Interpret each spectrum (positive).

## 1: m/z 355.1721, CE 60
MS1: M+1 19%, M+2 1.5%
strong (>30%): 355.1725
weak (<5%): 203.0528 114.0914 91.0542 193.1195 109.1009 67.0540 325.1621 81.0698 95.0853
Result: Fragments: 325.1621 C15H26NaO6+, 203.0528 C6H12NaO6+, 193.1195 C10H18NaO2+, 109.1009 C8H13+, 91.0542 C7H7+, 67.0540 C5H7+. Likely formula C16H28O7 ([M+Na]+, ion C16H28NaO7+). (p = 0.91). Elutes at 5.8 min.
Candidates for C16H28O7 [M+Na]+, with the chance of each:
2,6-Fenchanediol 2-O-b-glucoside, CC1(C)C2CC(O)C(C)(C2)C1OC1OC(CO)C(O)C(O)C1O, p=10%
CC1(C)C2CC(OC3OC(CO)C(O)C(O)C3O)C1(C)CC2O, p=6%
CC1(C)C2CC(O)C1(C)CC2OC1OC(CO)C(O)C(O)C1O, p=5%
CC1(C)C2CC(O)C1(C)C(OC1OC(CO)C(O)C(O)C1O)C2, p=3%
not listed, p=76%

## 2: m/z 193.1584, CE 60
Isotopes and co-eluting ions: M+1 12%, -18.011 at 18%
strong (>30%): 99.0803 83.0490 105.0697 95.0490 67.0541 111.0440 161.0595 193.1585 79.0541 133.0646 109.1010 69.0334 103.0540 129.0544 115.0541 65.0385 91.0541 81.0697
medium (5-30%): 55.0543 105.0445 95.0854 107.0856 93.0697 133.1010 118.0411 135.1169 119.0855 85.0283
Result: Peaks explained: 105.0697 C8H9+, 99.0803 C6H11O+, 95.0490 C6H7O+, 83.0490 C5H7O+. Likely formula C13H20O ([M+H]+, ion C13H21O+). (p = 0.91). Elutes at 5.8 min.
Candidates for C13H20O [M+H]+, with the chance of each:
Ionone, CC(=O)C=CC1C(C)=CCCC1(C)C, p=8%
pseudoionone, CC(=O)C=CC=C(C)CCC=C(C)C, p=8%
not listed, p=84%

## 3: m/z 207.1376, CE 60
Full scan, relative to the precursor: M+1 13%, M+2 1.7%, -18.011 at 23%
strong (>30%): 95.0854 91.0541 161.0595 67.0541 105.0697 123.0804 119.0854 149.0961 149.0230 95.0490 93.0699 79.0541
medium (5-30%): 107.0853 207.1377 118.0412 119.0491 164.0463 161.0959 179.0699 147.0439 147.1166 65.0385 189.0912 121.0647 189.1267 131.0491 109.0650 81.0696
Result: Assigned ions: 95.0854 C7H11+, 91.0541 C7H7+. Composition C13H19O2+; not identified further. (p = 1.00). Elutes at 5.8 min.

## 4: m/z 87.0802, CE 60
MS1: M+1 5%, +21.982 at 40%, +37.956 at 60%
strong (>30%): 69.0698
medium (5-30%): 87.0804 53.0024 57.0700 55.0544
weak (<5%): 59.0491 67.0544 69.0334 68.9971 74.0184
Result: Main product ions: 69.0698 C5H9+, 57.0700 C4H9+, 55.0544 C4H7+. Likely formula C5H10O ([M+H]+, ion C5H11O+). (p = 0.99). Elutes at 5.8 min.
Candidates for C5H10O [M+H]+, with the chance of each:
Cyclopentanol, OC1CCCC1, p=25%
2-Methyltetrahydrofuran, CC1CCCO1, p=5%
Isoprenol, C=C(C)CCO, p=4%
Tetrahydropyran, C1CCOCC1, p=3%
not listed, p=63%

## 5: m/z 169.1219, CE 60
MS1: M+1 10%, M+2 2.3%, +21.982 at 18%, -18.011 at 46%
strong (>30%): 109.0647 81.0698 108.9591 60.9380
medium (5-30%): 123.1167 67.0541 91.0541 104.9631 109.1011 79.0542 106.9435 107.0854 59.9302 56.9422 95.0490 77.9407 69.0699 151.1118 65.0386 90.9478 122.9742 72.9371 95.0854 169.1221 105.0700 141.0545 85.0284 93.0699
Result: Main product ions: 109.0647 C7H9O+, 81.0698 C6H9+. Likely formula C10H16O2 ([M+H]+, ion C10H17O2+). (p = 0.97). Elutes at 5.8 min.

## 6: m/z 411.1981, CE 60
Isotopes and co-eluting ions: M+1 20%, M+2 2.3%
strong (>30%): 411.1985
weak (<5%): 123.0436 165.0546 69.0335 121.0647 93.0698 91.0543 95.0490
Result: Likely formula C19H32O8 ([M+Na]+, ion C19H32NaO8+). Class: Prenol lipids. This ion alone may not settle the call. (p = 0.92). Elutes at 5.8 min.

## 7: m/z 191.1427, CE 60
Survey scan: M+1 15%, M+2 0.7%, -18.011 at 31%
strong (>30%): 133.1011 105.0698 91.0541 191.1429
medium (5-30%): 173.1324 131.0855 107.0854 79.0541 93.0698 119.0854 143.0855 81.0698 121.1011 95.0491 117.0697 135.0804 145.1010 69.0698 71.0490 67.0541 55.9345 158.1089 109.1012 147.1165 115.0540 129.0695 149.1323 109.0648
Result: Main product ions: 133.1011 C10H13+, 105.0698 C8H9+, 91.0541 C7H7+. Composition C13H19O+; not identified further. (p = 1.00). Elutes at 5.9 min.

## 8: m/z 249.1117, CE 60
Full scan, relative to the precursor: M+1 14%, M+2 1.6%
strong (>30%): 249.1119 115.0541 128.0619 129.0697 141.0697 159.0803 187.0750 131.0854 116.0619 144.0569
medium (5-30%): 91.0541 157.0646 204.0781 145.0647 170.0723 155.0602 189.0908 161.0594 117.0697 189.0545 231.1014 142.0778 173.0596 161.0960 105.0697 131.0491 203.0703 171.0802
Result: Fragment formulas: 141.0697 C11H9+, 129.0697 C10H9+, 115.0541 C9H7+. Composition C14H17O4+; not identified further. (p = 1.00). Elutes at 5.9 min.

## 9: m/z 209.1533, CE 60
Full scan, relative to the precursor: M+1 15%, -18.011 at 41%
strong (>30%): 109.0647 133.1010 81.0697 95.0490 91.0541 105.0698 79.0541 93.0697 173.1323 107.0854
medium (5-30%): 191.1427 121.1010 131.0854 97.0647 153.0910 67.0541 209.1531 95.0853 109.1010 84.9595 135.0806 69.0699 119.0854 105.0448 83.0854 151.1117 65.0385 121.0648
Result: Composition C13H21O2+; not identified further. This ion alone may not settle the call. (p = 0.98). Elutes at 5.9 min.

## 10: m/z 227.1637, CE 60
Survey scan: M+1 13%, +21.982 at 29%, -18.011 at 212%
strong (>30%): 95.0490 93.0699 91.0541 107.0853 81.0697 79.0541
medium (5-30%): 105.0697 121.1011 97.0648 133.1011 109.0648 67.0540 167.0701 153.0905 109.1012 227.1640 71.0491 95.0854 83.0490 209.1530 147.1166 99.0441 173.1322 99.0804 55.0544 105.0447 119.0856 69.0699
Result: Fragments: 107.0853 C8H11+, 95.0490 C6H7O+, 93.0699 C7H9+, 91.0541 C7H7+. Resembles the [M+H]+ spectrum of Jasmonic acid (CCC=CCC1C(=O)CCC1CC(=O)O, m/z 211.1329); the precursor differs by +CH4. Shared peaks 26, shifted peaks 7. That gives C13H22O3 ([M+H]+). Treat the relationship as a lead only. Elutes at 5.9 min.

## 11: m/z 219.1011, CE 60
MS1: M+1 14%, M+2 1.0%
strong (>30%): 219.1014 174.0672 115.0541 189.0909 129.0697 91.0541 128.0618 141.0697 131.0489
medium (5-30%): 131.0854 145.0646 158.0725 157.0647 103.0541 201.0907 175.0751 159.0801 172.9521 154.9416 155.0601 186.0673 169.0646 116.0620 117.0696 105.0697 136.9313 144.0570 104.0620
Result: Assigned ions: 189.0909 C12H13O2+, 115.0541 C9H7+. Composition C13H15O3+; not identified further. (p = 1.00). Elutes at 5.9 min.

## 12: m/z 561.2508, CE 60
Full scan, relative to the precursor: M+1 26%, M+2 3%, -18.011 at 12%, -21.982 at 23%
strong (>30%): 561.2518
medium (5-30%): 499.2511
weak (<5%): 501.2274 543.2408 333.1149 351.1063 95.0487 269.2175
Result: Likely formula C24H42O13 ([M+Na]+, ion C24H42NaO13+). (p = 0.97). Elutes at 5.9 min.

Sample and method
MS platform: Thermo Q Exactive Orbitrap
Run details: method: positive mode; run type: pooled QC; material: Plant; chromatography: Reversed phase; ACQUITY UPLC BEH C18 (100 x 2.1mm,1.7um)
Project: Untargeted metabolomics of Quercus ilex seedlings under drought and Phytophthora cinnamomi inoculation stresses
